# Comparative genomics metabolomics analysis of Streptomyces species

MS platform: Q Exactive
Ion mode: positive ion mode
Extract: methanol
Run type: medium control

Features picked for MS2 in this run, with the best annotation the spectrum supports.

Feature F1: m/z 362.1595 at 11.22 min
picco 81.071: 8 C6H9+
picco 93.070: 5 C7H9+
picco 108.081: 9 C7H10N+
picco 126.055: 7 C6H8NO2+
picco 138.055: 11 C7H8NO2+
picco 152.034: 16 C7H6NO3+
picco 170.045: 100 C7H8NO4+
picco 180.066: 12 C9H10NO3+
picco 204.066: 12 C11H10NO3+
picco 222.076: 27 C11H12NO4+
picco 230.118: 19 C14H16NO2+
picco 248.128: 75 C14H18NO3+
picco 250.071: 10 C12H12NO5+
picco 328.154: 12
-> The ion is C19H24NO6+. Estimated probability 0.93.

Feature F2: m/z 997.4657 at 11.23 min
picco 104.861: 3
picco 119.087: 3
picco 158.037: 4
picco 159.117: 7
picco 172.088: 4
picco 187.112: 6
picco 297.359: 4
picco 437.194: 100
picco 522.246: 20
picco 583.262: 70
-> Unassigned.

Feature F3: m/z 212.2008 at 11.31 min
picco 70.066: 10 C4H8N+
picco 71.086: 6 C5H11+
picco 72.045: 10 C3H6NO+
picco 83.086: 34 C6H11+
picco 86.097: 12 C5H12N+
picco 93.070: 6 C7H9+
picco 95.086: 11 C7H11+
picco 97.102: 45 C7H13+
picco 111.117: 7 C8H15+
picco 135.117: 10 C10H15+ loss of C3H11NO
picco 149.132: 6 C11H17+ loss of C2H9NO
picco 170.154: 32 C10H20NO+ loss of C3H6
picco 170.190: 100 C11H24N+ loss of C2H2O
picco 212.201: 51 C13H26NO+ (precursor)
-> C13H26NO+; most likely C13H25NO as [M+H]+. No structure assigned. Estimated probability 0.81.
Chance of each structure for C13H25NO [M+H]+: 15% N-undec-10-enylacetamide, C=CCCCCCCCCCNC(C)=O | 85% none of these

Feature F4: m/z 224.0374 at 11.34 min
picco 86.990: 8 C3H3OS+
picco 105.001: 5 C3H5O2S+
picco 113.964: 4
picco 120.045: 100 C7H6NO+
picco 131.975: 3
picco 141.959: 2
picco 150.037: 2
picco 155.975: 6
picco 159.969: 2
picco 177.956: 4
picco 178.032: 61 C9H8NOS+ loss of CH2O2
picco 200.972: 3
picco 224.038: 97 C10H10NO3S+ (precursor)
-> Neutral formula C10H9NO3S ([M+H]+); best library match Dihydroaeruginoic acid, SMILES O=C(O)C1CSC(c2ccccc2O)=N1. Belongs to Organic acids and derivatives > Carboxylic acids and derivatives.

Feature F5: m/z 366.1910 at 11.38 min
picco 81.034: 13 C5H5O+
picco 95.086: 24 C7H11+
picco 123.081: 40 C8H11O+
picco 138.019: 100 C6H4NO3+
picco 138.091: 43 C8H12NO+
picco 154.051: 15 C7H8NO3+
picco 156.029: 45 C6H6NO4+
picco 234.112: 45 C13H16NO3+
picco 242.102: 46 C11H16NO5+
picco 252.087: 20 C12H14NO5+
picco 270.097: 22 C12H16NO6+ loss of C7H12
picco 320.185: 44
picco 348.180: 23
picco 366.192: 55 C19H28NO6+ (precursor)
-> C19H28NO6+; most likely C19H27NO6 as [M+H]+. No structure assigned. Estimated probability 0.98.
Chance of each structure for C19H27NO6 [M+H]+: 45% Harzianic acid, CCCC=CC=CC(O)=C1C(=O)C(CC(O)(C(=O)O)C(C)C)N(C)C1=O | 55% none of these
